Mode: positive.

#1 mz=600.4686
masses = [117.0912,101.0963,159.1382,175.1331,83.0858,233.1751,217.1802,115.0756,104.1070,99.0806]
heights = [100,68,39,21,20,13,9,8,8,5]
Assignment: Likely formula C30H62O10 ([M+NH4]+, ion C30H66NO10+). Eluted at 10.3 min.
Possible structures for C30H62O10 [M+NH4]+ (probability): CC(O)COC(C)COC(C)COC(C)COC(C)COC(C)COC(C)COC(C)COC(C)COC(C)C (in silico), p=12%; not listed, p=88%
Peaks: 83.0858: C6H11+; 99.0806: C6H11O+; 101.0963: C6H13O+; 115.0756: C6H11O2+; 117.0912: C6H13O2+; 159.1382: C9H19O2+; 175.1331: C9H19O3+; 217.1802: C12H25O3+; 233.1751: C12H25O4+

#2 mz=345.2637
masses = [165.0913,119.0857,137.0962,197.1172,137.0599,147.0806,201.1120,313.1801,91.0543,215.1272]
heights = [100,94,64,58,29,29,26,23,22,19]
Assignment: Likely formula C19H36O5 ([M+H]+, ion C19H37O5+). Eluted at 10.4 min.
Peaks: 91.0543: C7H7+; 119.0857: C9H11+; 137.0599: C8H9O2+; 137.0962: C9H13O+; 147.0806: C10H11O+ (loss of C9H26O4); 165.0913: C10H13O2+ (loss of C9H24O3); 201.1120: C10H17O4+ (loss of C9H20O); 215.1272: C11H19O4+ (loss of C8H18O)

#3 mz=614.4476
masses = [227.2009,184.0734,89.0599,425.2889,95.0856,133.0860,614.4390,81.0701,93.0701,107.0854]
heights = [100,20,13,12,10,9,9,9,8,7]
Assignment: Likely formula C30H60O11 ([M+NH4]+, ion C30H64NO11+). Eluted at 10.5 min.
Possible structures for C30H60O11 [M+NH4]+ (probability): CCCCCCCCCCCC(=O)OCCOCCOCCOCCOCCOCCOCCOCCOCCO, p=50%; not listed, p=50%
Peaks: 81.0701: C6H9+; 89.0599: C4H9O2+; 93.0701: C7H9+; 95.0856: C7H11+; 107.0854: C8H11+; 133.0860: C6H13O3+; 184.0734: C9H12O4+•; 227.2009: C14H27O2+

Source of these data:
Source given for the study: Ocean Environmental Samples
MS platform: Q Exactive
Study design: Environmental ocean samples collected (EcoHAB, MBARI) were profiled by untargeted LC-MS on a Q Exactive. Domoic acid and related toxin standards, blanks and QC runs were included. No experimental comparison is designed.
Sample: method: Q Exactive
Data set: 220420 EcoHABMBARI0421 EnvMetabOrbi
Accession: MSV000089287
